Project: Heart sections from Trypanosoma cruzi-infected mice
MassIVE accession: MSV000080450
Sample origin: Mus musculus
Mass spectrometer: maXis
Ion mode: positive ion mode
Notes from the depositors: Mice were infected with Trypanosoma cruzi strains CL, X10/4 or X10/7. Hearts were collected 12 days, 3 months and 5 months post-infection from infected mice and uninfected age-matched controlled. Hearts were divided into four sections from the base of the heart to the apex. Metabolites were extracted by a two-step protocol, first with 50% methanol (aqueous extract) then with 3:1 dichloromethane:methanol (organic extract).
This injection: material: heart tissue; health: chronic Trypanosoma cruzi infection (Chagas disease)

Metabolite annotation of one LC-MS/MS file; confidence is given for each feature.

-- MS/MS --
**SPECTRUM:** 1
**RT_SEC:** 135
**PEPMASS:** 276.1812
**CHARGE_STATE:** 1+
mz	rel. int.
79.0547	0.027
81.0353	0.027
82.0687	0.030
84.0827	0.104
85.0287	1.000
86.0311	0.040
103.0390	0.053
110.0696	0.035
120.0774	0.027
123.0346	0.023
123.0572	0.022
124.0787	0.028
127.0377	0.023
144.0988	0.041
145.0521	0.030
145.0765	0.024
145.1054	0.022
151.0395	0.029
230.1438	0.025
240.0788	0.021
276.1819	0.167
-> Ion formula C13H26NO5+; adduct and structure open.
Annotated peaks: 276.1819: C13H26NO5+ precursor; 103.0390: C4H7O3+; 85.0287: C4H5O2+

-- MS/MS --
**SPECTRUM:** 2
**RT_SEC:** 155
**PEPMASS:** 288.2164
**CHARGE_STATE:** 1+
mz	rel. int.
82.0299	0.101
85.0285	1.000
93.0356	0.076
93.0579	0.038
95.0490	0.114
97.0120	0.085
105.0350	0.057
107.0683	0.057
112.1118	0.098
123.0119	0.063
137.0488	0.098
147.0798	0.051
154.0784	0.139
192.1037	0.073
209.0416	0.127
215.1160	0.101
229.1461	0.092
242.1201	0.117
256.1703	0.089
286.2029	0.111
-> Ion formula C15H30NO4+; adduct and structure open.
Annotated peaks: 147.0798: C10H11O+; 112.1118: C7H14N+; 95.0490: C6H7O+; 85.0285: C4H5O2+

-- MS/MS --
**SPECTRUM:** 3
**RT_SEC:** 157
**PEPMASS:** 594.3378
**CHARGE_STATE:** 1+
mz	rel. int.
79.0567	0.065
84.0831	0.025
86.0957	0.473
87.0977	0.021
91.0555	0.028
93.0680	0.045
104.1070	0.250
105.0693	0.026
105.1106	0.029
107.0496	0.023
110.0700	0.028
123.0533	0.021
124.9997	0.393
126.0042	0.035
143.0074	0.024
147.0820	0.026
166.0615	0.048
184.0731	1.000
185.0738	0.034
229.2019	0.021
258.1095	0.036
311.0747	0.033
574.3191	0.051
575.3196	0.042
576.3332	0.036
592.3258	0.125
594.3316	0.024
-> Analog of LPC 17:1; mass difference +86.0004, +C3H2O3. (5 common, 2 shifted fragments) So [M+H]+ of C28H52NO10P. The link is tentative.
Annotated peaks: 184.0731: C5H15NO4P+; 124.9997: C2H6O4P+; 104.1070: C5H14NO+; 86.0957: C5H12N+

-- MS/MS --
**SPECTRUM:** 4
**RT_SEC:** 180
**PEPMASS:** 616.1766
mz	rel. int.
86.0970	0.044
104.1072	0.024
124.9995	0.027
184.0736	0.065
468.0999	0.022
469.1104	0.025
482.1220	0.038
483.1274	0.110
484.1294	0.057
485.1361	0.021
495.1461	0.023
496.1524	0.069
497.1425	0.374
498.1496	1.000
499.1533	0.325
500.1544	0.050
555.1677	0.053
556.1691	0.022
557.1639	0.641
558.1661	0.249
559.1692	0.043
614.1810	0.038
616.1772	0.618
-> No annotation.

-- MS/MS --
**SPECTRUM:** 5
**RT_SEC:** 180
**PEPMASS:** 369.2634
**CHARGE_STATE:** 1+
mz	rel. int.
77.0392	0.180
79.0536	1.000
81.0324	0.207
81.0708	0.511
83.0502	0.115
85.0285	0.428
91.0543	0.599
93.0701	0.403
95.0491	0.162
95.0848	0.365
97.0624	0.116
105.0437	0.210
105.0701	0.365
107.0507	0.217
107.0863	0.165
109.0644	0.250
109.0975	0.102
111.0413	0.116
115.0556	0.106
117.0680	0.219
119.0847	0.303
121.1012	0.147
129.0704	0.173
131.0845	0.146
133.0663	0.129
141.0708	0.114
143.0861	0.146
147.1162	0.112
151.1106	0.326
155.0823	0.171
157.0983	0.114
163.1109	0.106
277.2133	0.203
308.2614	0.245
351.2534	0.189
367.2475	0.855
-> C21H37O5+; most likely C21H36O5 as [M+H]+. No structure assigned.
Annotated peaks: 351.2534: C21H35O4+ (H2O lost); 163.1109: C11H15O+; 147.1162: C11H15+; 143.0861: C11H11+; 141.0708: C11H9+; 129.0704: C10H9+; 121.1012: C9H13+; 119.0847: C9H11+; 109.0644: C7H9O+; 107.0863: C8H11+; 105.0701: C8H9+; 95.0848: C7H11+; 95.0491: C6H7O+; 93.0701: C7H9+; 91.0543: C7H7+; 85.0285: C4H5O2+; 81.0708: C6H9+; 79.0536: C6H7+; 77.0392: C6H5+

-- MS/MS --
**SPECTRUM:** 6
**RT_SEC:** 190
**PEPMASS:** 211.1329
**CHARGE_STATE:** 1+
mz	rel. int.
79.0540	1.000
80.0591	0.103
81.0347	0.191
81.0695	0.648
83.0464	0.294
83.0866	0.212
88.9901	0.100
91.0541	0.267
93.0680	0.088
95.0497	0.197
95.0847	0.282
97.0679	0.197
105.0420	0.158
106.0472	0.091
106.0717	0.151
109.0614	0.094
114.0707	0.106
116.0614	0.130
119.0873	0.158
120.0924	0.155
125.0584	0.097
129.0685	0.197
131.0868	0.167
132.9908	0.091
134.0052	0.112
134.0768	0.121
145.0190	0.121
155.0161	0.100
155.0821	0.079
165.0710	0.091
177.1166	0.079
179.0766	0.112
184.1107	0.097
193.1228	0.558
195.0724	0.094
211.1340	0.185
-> Ion formula C12H19O3+; adduct and structure open.
Annotated peaks: 211.1340: C12H19O3+ precursor; 193.1228: C12H17O2+ (H2O lost); 120.0924: C9H12+•; 116.0614: C9H8+•; 95.0847: C7H11+; 95.0497: C6H7O+; 91.0541: C7H7+; 81.0695: C6H9+; 79.0540: C6H7+

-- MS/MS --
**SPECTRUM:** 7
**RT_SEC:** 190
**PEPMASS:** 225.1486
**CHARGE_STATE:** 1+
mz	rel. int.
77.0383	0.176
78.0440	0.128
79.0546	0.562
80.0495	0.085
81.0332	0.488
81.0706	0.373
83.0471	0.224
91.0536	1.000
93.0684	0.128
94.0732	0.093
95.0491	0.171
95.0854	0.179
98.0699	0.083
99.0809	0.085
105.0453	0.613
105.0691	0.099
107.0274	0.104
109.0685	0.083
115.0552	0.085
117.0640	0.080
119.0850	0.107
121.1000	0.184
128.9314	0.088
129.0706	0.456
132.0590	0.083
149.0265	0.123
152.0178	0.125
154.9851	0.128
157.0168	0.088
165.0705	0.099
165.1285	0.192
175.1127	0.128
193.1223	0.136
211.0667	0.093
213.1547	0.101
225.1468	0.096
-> Ion formula C13H21O3+; adduct and structure open.
Annotated peaks: 225.1468: C13H21O3+ precursor; 193.1223: C12H17O2+ (CH4O lost); 175.1127: C12H15O+ (CH6O2 lost); 129.0706: C10H9+ (C3H12O3 lost); 119.0850: C9H11+; 115.0552: C9H7+; 105.0691: C8H9+; 99.0809: C6H11O+; 95.0854: C7H11+; 95.0491: C6H7O+; 91.0536: C7H7+; 81.0706: C6H9+; 81.0332: C5H5O+; 79.0546: C6H7+; 77.0383: C6H5+

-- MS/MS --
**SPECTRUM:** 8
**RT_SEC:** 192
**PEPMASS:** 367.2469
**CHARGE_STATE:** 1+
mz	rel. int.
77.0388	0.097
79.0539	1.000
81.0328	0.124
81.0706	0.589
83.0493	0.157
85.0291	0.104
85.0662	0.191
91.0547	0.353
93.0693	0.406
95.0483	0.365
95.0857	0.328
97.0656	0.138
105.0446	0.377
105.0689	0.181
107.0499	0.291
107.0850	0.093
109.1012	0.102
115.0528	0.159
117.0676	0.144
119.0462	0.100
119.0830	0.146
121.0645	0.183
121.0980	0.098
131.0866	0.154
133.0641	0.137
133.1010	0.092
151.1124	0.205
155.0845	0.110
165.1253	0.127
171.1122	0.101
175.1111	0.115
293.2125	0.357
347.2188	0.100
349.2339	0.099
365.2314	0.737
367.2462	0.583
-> Ion formula C21H35O5+; adduct and structure open.
Annotated peaks: 367.2462: C21H35O5+ precursor; 293.2125: C18H29O3+ (C3H6O2 lost); 175.1111: C12H15O+; 151.1124: C10H15O+; 133.1010: C10H13+; 133.0641: C9H9O+; 121.0645: C8H9O+; 109.1012: C8H13+; 107.0850: C8H11+; 107.0499: C7H7O+; 105.0689: C8H9+; 97.0656: C6H9O+; 95.0857: C7H11+; 95.0483: C6H7O+; 93.0693: C7H9+; 91.0547: C7H7+; 85.0291: C4H5O2+; 83.0493: C5H7O+; 81.0706: C6H9+; 81.0328: C5H5O+; 79.0539: C6H7+; 77.0388: C6H5+
